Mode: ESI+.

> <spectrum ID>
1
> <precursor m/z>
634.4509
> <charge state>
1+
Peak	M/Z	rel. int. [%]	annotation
1	57.0701	17	C4H9+
2	71.0854	40	C5H11+
3	73.0647	2
4	85.1010	24	C6H13+
5	87.0439	17	C4H7O2+
6	89.0595	100	C4H9O2+
7	107.0701	2	C4H11O3+
8	121.0646	17	C8H9O+
9	130.0861	4
10	131.0701	7	C6H11O3+
11	133.0857	63	C6H13O3+
12	135.0802	3	C9H11O+
13	147.0801	9	C10H11O+
14	149.0958	4	C10H13O+
15	163.1115	4	C11H15O+
16	165.0907	11	C10H13O2+
17	175.0965	3	C8H15O4+
18	177.1119	18	C8H17O4+
19	191.1063	3	C12H15O2+
20	209.1167	5	C12H17O3+
21	221.1375	3	C10H21O5+
22	247.2051	23	C17H27O+
23	248.2086	2
24	273.2206	2	C19H29O+
25	291.2312	28	C19H31O2+
26	292.2347	3
27	335.2573	6	C21H35O3+
28	491.2838	4	C24H43O10+
29	617.4235	9	C33H61O10+ (loss of NH3)
30	618.4261	2
31	634.4493	5	C33H64NO10+ precursor
Interpretation: [M+NH4]+, C33H60O10, CCCCCCCCCc1ccc(OCCOCCOCCOCCOCCOCCOCCOCCOCCO)cc1, Nonoxynol-9 [level 2]. Class: Benzenoids / Phenol ethers. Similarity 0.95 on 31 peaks. RT 424 s.

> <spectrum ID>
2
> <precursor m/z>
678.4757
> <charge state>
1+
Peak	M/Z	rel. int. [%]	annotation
1	57.0701	15	C4H9+
2	71.0854	37	C5H11+
3	73.0647	2
4	85.1010	24	C6H13+
5	87.0439	21	C4H7O2+
6	89.0595	100	C4H9O2+
7	90.0628	2
8	93.0696	2
9	107.0701	3
10	121.0646	15	C8H9O+
11	130.0861	5
12	131.0702	8	C6H11O3+
13	133.0857	66	C6H13O3+
14	135.0802	3
15	147.0802	9	C10H11O+
16	149.0958	4	C10H13O+
17	163.1113	4
18	165.0907	10	C10H13O2+
19	175.0964	5	C8H15O4+
20	177.1119	20	C8H17O4+
21	191.1063	3
22	209.1168	4
23	211.1321	2
24	221.1373	4
25	247.2051	22	C17H27O+
26	273.2210	3
27	283.1741	2
28	291.2312	28	C19H31O2+
29	292.2345	3
30	317.2471	2
31	335.2574	6	C21H35O3+
32	463.1357	2
33	535.3104	2
34	661.4501	9	C35H65O11+ (loss of NH3)
35	678.4743	5	C35H68NO11+ precursor
Interpretation: Ion formula C35H68NO11+; adduct and structure open. Likely class: Phenol ethers. RT 424 s.

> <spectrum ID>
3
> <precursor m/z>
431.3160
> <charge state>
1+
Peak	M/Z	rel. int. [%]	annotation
1	67.0542	2
2	85.0646	7	C5H9O+
3	95.0489	2
4	95.0853	3
5	107.0853	3
6	109.1011	3
7	113.0594	8	C6H9O2+
8	121.1009	3
9	123.0801	2
10	145.1008	2
11	147.1164	3
12	157.1008	4	C12H13+
13	159.1164	3
14	161.1321	25	C12H17+
15	162.1353	2
16	170.1171	5
17	182.1172	4
18	213.1633	3
19	214.1069	18
20	215.1104	3
21	253.1945	16	C19H25+
22	271.2050	100	C19H27O+
23	272.2084	13
24	355.2619	8	C24H35O2+ (loss of C3H8O2)
25	394.2732	2
26	395.2802	2
27	412.2835	10
28	413.3035	27	C27H41O3+ (loss of H2O)
29	414.3072	5
30	431.3144	10	C27H43O4+ precursor
Interpretation: Likely formula C27H42O4 ([M+H]+, ion C27H43O4+). Likely class: Steroids and steroid derivatives. RT 408 s.

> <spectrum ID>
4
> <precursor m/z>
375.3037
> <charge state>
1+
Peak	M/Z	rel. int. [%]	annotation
1	55.0545	2	C4H7+
2	57.0701	5	C4H9+
3	69.0698	35	C5H9+
4	81.0698	3	C6H9+
5	83.0854	10	C6H11+
6	95.0854	3	C7H11+
7	97.1010	1
8	107.0854	2	C8H11+
9	109.1010	2	C8H13+
10	125.1321	2	C9H17+
11	155.0849	1
12	157.1008	9	C12H13+
13	159.1165	1	C12H15+
14	183.1164	2	C14H15+
15	195.1165	5	C15H15+
16	197.1323	3	C15H17+
17	207.1163	2	C16H15+
18	208.1242	1
19	209.1320	7	C16H17+
20	211.1475	3	C16H19+
21	221.1322	3	C17H17+
22	223.1476	8	C17H19+
23	234.1396	2
24	235.1475	7	C18H19+
25	236.1531	1
26	249.1633	27	C19H21+
27	250.1705	17	C19H22+•
28	251.1786	16	C19H23+
29	252.1821	2
30	263.1783	2	C20H23+
31	277.1943	2	C21H25+ (loss of C7H14)
32	291.2102	2	C22H27+ (loss of C6H12)
33	305.2257	2	C23H29+ (loss of C5H10)
34	335.1890	1
35	353.1996	1
36	375.3030	100	C28H39+ precursor
Interpretation: Ion formula C28H39+; adduct and structure open. RT 425 s.

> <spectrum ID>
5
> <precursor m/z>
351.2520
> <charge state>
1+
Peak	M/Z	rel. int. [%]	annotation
1	55.0544	3
2	57.0702	3
3	67.0542	6	C5H7+
4	69.0699	10	C5H9+
5	71.0491	7	C4H7O+
6	81.0697	5	C6H9+
7	83.0854	4	C6H11+
8	93.0697	9	C7H9+
9	95.0854	11	C7H11+
10	97.1011	3
11	101.0960	5	C6H13O+
12	107.0853	12	C8H11+
13	109.0645	4	C7H9O+
14	109.1011	14	C8H13+
15	119.0854	8	C9H11+
16	121.1010	5	C9H13+
17	123.0802	5	C8H11O+
18	125.0960	3
19	135.0802	11	C9H11O+
20	135.1164	4
21	137.0960	15	C9H13O+
22	149.1323	3
23	155.1063	5	C9H15O2+
24	165.0907	7	C10H13O2+
25	173.1171	15	C9H17O3+
26	177.1272	17	C12H17O+
27	179.1427	3
28	181.1581	3
29	191.1429	4
30	209.1532	7	C13H21O2+
31	263.1639	5	C16H23O3+ (loss of C5H12O)
32	295.1900	4
33	301.2159	3
34	319.2260	100	C20H31O3+ (loss of CH4O)
35	320.2292	12
36	351.2520	36	C21H35O4+ precursor
Interpretation: Likely formula C21H34O4 ([M+H]+, ion C21H35O4+). RT 425 s.

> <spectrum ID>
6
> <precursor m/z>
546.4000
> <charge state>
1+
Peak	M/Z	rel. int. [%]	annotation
1	57.0701	18	C4H9+
2	69.0699	2
3	71.0855	42	C5H11+
4	85.1010	26	C6H13+
5	87.0439	11	C4H7O2+
6	89.0595	100
7	90.0628	2
8	93.0698	3
9	104.1068	3
10	107.0701	2
11	121.0646	31	C8H9O+
12	130.0861	5
13	131.0700	3
14	133.0857	69
15	135.0801	2
16	147.0802	9	C10H11O+
17	149.0958	3
18	163.1115	3
19	165.0907	21	C10H13O2+
20	177.1119	20
21	191.1065	3
22	209.1168	10	C12H17O3+
23	211.1324	2
24	221.1371	3
25	247.2051	24	C17H27O+
26	248.2085	2
27	273.2206	2
28	291.2312	29	C19H31O2+
29	292.2347	3
30	315.1796	3
31	335.2573	7
32	359.2057	2
33	403.2315	18	C20H35O8+
34	529.3726	20	C29H53O8+ (loss of NH3)
35	530.3767	4
36	546.3967	3	C29H56NO8+ precursor
Interpretation: Ion formula C29H56NO8+; adduct and structure open. Likely class: Benzene and substituted derivatives. RT 425 s.

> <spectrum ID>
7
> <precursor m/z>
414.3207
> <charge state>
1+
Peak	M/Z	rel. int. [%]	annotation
1	57.0701	17	C4H9+
2	58.0653	26
3	69.0699	4	C5H9+
4	71.0855	39	C5H11+
5	85.1010	24	C6H13+
6	89.0595	49
7	93.0697	6	C7H9+
8	119.0853	7	C9H11+
9	121.0646	54	C8H9O+
10	133.0857	24
11	147.0802	4	C10H11O+
12	161.1321	7	C12H17+
13	165.0907	38	C10H13O2+
14	171.1488	7
15	177.1118	6
16	182.1173	5	C10H16NO2+
17	183.1013	4	C10H15O3+
18	189.1021	4
19	199.1440	5
20	209.1167	10	C12H17O3+
21	214.1069	8	C10H16NO4+
22	215.1103	4
23	217.0970	4
24	247.2051	5
25	256.1804	7
26	269.1897	3
27	271.1535	100	C14H23O5+
28	271.2001	14
29	272.1570	9
30	272.2072	5
31	291.2311	5
32	302.1492	5
33	312.1700	17
34	330.1803	4
35	378.2073	3
36	397.2939	10	C23H41O5+ (loss of NH3)
Interpretation: Ion formula C23H44NO5+; adduct and structure open. RT 428 s.

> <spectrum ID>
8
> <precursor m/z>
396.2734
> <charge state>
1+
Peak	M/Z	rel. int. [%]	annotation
1	55.0546	3
2	57.0701	4
3	67.0543	8	C5H7+
4	69.0699	13	C5H9+
5	71.0857	3
6	74.0236	10	C2H4NO2+
7	81.0698	17	C6H9+
8	83.0853	5	C6H11+
9	88.0392	39	C3H6NO2+
10	93.0696	5	C7H9+
11	95.0854	13	C7H11+
12	97.1013	4
13	99.0803	3
14	105.0698	3
15	107.0854	5	C8H11+
16	109.1011	10	C8H13+
17	116.0340	17	C4H6NO3+
18	119.0854	8	C9H11+
19	121.1012	5	C9H13+
20	123.1167	6	C9H15+
21	125.0959	3
22	133.1009	5	C10H13+
23	134.0446	100	C4H8NO4+
24	135.1167	3
25	137.1324	3
26	145.1006	3
27	147.1170	5	C11H15+
28	149.1325	3
29	157.1010	3
30	161.1323	4	C12H17+
31	213.1637	4
32	245.2260	4
33	253.1948	4	C19H25+
34	263.2368	4
35	269.1889	3
36	396.2791	15
Interpretation: Likely formula C22H37NO5 ([M+H]+, ion C22H38NO5+). Likely class: Carboxylic acids and derivatives. RT 416 s.

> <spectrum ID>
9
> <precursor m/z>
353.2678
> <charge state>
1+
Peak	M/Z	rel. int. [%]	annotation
1	67.0542	39	C5H7+
2	69.0699	8	C5H9+
3	79.0541	14	C6H7+
4	81.0698	60	C6H9+
5	83.0854	8	C6H11+
6	91.0540	7	C7H7+
7	93.0697	26	C7H9+
8	95.0854	57	C7H11+
9	105.0697	9	C8H9+
10	107.0853	26	C8H11+
11	109.1010	39	C8H13+
12	119.0854	12	C9H11+
13	121.1010	30	C9H13+
14	123.1166	25	C9H15+
15	131.0853	14	C10H11+
16	133.1010	13	C10H13+
17	135.1166	31	C10H15+
18	137.0960	6	C9H13O+
19	137.1322	11	C10H17+
20	145.1009	13	C11H13+
21	147.1166	13	C11H15+
22	149.1322	26	C11H17+
23	159.1165	15	C12H15+
24	161.1321	13	C12H17+
25	163.1478	17	C12H19+
26	173.1321	21	C13H17+
27	177.1634	7	C13H21+
28	187.1478	13	C14H19+
29	233.2255	6	C17H29+
30	243.2103	33	C18H27+
31	261.2208	100	C18H29O+ (loss of C3H8O3)
32	262.2241	12
33	279.2312	7	C18H31O2+ (loss of C3H6O2)
34	320.2294	8
35	335.2576	16	C21H35O3+ (loss of H2O)
36	353.2670	37	C21H37O4+ precursor
Interpretation: [M+H]+ of MG 18:3, C21H36O4. RT 427 s.

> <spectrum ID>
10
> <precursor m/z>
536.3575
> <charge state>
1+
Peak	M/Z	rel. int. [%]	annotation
1	75.0440	8	C3H7O2+
2	101.0595	3
3	117.0908	7	C6H13O2+
4	135.0802	72	C9H11O+
5	136.0835	3
6	170.1536	10	C10H20NO+
7	173.0959	16	C12H13O+
8	175.1115	3
9	191.1064	4
10	209.1168	100	C12H17O3+
11	210.1203	7
12	235.1323	3
13	251.1637	61	C15H23O3+
14	252.1669	6
15	253.1428	3
16	309.2053	13	C18H29O4+
17	500.2967	2
Interpretation: Likely formula C30H46O7 ([M+NH4]+, ion C30H50NO7+). Likely class: Benzene and substituted derivatives. RT 410 s.

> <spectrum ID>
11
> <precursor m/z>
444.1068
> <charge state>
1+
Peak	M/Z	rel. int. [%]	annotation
1	119.0853	2
2	315.0881	3
3	382.1079	2
4	383.0760	3
5	398.1014	4	C24H16NO5+ (loss of CH2O2)
6	411.0723	3
7	426.0960	100	C25H16NO6+ (loss of H2O)
8	427.1002	16
9	444.1065	39	C25H18NO7+ precursor
Interpretation: Likely formula C25H17NO7 ([M+H]+, ion C25H18NO7+). RT 407 s.
Structure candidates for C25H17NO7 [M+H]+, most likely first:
COc1ccc2c3c(n(-c4ccc(O)c(C(=O)O)c4)c(=O)c2c1OC)-c1ccccc1C3=O: 0.35
other: 0.65

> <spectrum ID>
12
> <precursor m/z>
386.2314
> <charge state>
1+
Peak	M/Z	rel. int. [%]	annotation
1	79.0541	8	C6H7+
2	81.0698	18	C6H9+
3	84.0443	10	C4H6NO+
4	93.0697	14	C7H9+
5	95.0854	23	C7H11+
6	105.0698	23	C8H9+
7	107.0853	18	C8H11+
8	109.1009	10	C8H13+
9	119.0854	14	C9H11+
10	121.1011	10	C9H13+
11	131.0853	20	C10H11+
12	133.1009	8	C10H13+
13	135.1167	10	C10H15+
14	145.1010	25	C11H13+
15	147.1169	11	C11H15+
16	149.1323	14	C11H17+
17	152.0342	8	C7H6NO3+
18	159.1166	11	C12H15+
19	170.1172	24	C9H16NO2+
20	173.1324	19	C13H17+
21	178.0856	14	C10H12NO2+
22	187.1478	100	C14H19+
23	188.0550	14
24	188.1512	9
25	191.1794	9	C14H23+
26	196.0966	37	C10H14NO3+
27	196.1333	14	C11H18NO2+
28	199.1479	7	C15H19+
29	214.1070	53	C10H16NO4+
30	215.1788	10	C16H23+
31	217.1948	9	C16H25+
32	247.1661	12
33	318.1690	8	C18H24NO4+ (loss of C5H8)
34	368.2195	14
35	368.2582	29
36	386.2294	29	C23H32NO4+ precursor
Interpretation: Likely formula C23H31NO4 ([M+H]+, ion C23H32NO4+). RT 418 s.

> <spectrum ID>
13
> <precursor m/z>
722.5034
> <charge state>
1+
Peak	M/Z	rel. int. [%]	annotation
1	57.0701	17	C4H9+
2	71.0854	39	C5H11+
3	73.0646	3
4	84.0806	3
5	85.1010	23	C6H13+
6	87.0439	23	C4H7O2+
7	89.0595	100	C4H9O2+
8	102.0912	38
9	107.0701	3
10	121.0645	11	C8H9O+
11	123.1165	5	C9H15+
12	130.0859	5
13	131.0700	8	C6H11O3+
14	133.0857	61	C6H13O3+
15	135.0801	2
16	147.0801	9	C10H11O+
17	149.0958	5	C10H13O+
18	163.1115	3
19	165.0906	7	C10H13O2+
20	175.0963	5	C8H15O4+
21	177.1120	18	C8H17O4+
22	184.1690	3
23	191.1064	3
24	209.1167	3
25	221.1372	3
26	247.2051	20	C17H27O+
27	248.2084	2
28	273.2206	3
29	283.2624	8	C18H35O2+
30	291.2312	24	C19H31O2+
31	292.2345	3
32	302.1957	3
33	335.2573	4	C21H35O3+
34	340.3200	21	C21H42NO2+
35	705.4761	6	C37H69O12+ (loss of NH3)
36	722.5001	5	C37H72NO12+ precursor
Interpretation: Ion formula C37H72NO12+; adduct and structure open. Likely class: Phenol ethers. RT 420 s.

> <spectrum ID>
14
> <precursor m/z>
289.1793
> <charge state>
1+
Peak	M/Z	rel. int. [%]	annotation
1	55.0544	5	C4H7+
2	67.0542	12	C5H7+
3	69.0698	8	C5H9+
4	79.0541	17	C6H7+
5	81.0697	12	C6H9+
6	83.0489	30	C5H7O+
7	91.0540	6	C7H7+
8	93.0697	30	C7H9+
9	95.0853	5	C7H11+
10	105.0697	3
11	107.0853	17	C8H11+
12	109.1010	4	C8H13+
13	119.0489	8	C8H7O+
14	123.0801	16	C8H11O+
15	125.0593	4	C7H9O2+
16	135.1165	36	C10H15+
17	139.0387	87	C7H7O3+
18	139.0745	4	C8H11O2+
19	140.0420	3
20	141.0543	7	C7H9O3+
21	147.0436	4	C9H7O2+
22	149.0594	4	C9H9O2+
23	149.1321	7	C11H17+
24	151.0750	19	C9H11O2+
25	155.0699	30	C8H11O3+
26	159.1166	5	C12H15+
27	167.0699	27	C9H11O3+
28	179.0698	41	C10H11O3+
29	180.0773	8
30	181.0857	4	C10H13O3+
31	193.0856	8	C11H13O3+ (loss of C7H12)
32	195.1012	7	C11H15O3+ (loss of C7H10)
33	207.1011	8	C12H15O3+ (loss of C6H10)
34	221.1166	21	C13H17O3+ (loss of C5H8)
35	235.1323	7	C14H19O3+ (loss of C4H6)
36	289.1791	100	C18H25O3+ precursor
Interpretation: Ion formula C18H25O3+; adduct and structure open. RT 423 s.

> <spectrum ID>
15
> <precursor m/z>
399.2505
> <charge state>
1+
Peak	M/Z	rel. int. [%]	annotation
1	55.0545	35	C4H7+
2	57.0701	69	C4H9+
3	68.9971	8	C3HO2+
4	81.0697	14	C6H9+
5	83.0854	41	C6H11+
6	84.0443	21
7	93.0697	9	C7H9+
8	95.0854	11	C7H11+
9	98.9841	14	H4O4P+
10	101.0959	45	C6H13O+
11	102.0548	22
12	105.0697	13	C8H9+
13	107.0853	15	C8H11+
14	109.1009	8	C8H13+
15	119.0854	74	C9H11+
16	120.0887	35
17	121.1009	8	C9H13+
18	143.0103	14	C2H8O5P+
19	145.1008	18	C11H13+
20	152.0339	29
21	159.1167	16	C12H15+
22	168.1019	9
23	170.0445	26
24	173.1322	24	C13H17+
25	188.0551	56
26	190.0860	20
27	196.0970	14
28	199.0727	100	C6H16O5P+
29	199.1473	9	C15H19+
30	200.0917	15
31	201.1635	43	C15H21+
32	227.1792	9
33	229.1946	43	C17H25+
34	230.1977	10
35	299.1609	51	C12H28O6P+
36	399.2466	11	C18H40O7P+ precursor
Interpretation: C18H39O7P, seen as [M+H]+; assigned to Tri(butoxyethyl)phosphate, CCCCOCCOP(=O)(OCCOCCCC)OCCOCCCC. RT 407 s.
Structure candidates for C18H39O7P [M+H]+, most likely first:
Tri(butoxyethyl)phosphate, CCCCOCCOP(=O)(OCCOCCCC)OCCOCCCC: 1.00
other: 0.00

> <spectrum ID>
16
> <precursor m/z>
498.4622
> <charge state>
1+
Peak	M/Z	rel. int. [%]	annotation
1	72.0807	2
2	99.0803	3
3	156.1380	100	C9H18NO+
4	157.1415	5
5	170.1535	3
6	326.3044	6	C20H40NO2+
7	457.1559	2
8	466.2554	2
9	480.4508	2
10	481.4364	2
11	498.4616	94	C29H60N3O3+ precursor
Interpretation: Likely formula C29H59N3O3 ([M+H]+, ion C29H60N3O3+). RT 408 s.

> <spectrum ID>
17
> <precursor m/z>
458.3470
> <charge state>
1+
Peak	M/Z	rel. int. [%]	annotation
1	57.0701	24	C4H9+
2	69.0698	6	C5H9+
3	71.0855	54	C5H11+
4	83.0854	3
5	85.1010	32	C6H13+
6	87.0438	5	C4H7O2+
7	89.0595	100
8	90.0628	2
9	93.0697	6	C7H9+
10	95.0854	3
11	107.0700	3
12	119.0854	3
13	121.0646	72	C8H9O+
14	122.0678	3
15	130.0860	5
16	133.0857	70
17	134.0891	2
18	135.0803	3
19	147.0801	11	C10H11O+
20	149.0956	3
21	163.1114	4
22	165.0907	52	C10H13O2+
23	166.0939	3
24	177.1120	12
25	191.1070	3
26	209.1168	21	C12H17O3+
27	227.1273	6	C12H19O4+
28	247.2052	20	C17H27O+
29	250.1069	4
30	271.1531	4
31	291.2312	19
32	292.2349	3
33	315.1794	93	C16H27O6+
34	316.1829	9
35	441.3206	25	C25H45O6+ (loss of NH3)
36	442.3244	4
Interpretation: Ion formula C25H48NO6+; adduct and structure open. Likely class: Benzene and substituted derivatives. RT 427 s.

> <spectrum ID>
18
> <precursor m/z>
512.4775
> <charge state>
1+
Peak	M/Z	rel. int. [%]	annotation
1	72.0807	2
2	113.0958	5	C7H13O+
3	170.1535	100	C10H20NO+
4	171.1570	5
5	326.3045	6	C20H40NO2+
6	494.4667	2
7	495.4510	3
8	512.4774	72	C30H62N3O3+ precursor
Interpretation: Ion formula probably C30H62N3O3+. RT 422 s.

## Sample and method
Organism or sample type: Alternaria
MS platform: Q Exactive
Sample: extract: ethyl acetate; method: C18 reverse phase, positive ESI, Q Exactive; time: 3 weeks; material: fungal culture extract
Project: Chemical and Genetic Fungal Diversity
Tags: LCMS, ALTERNARIA
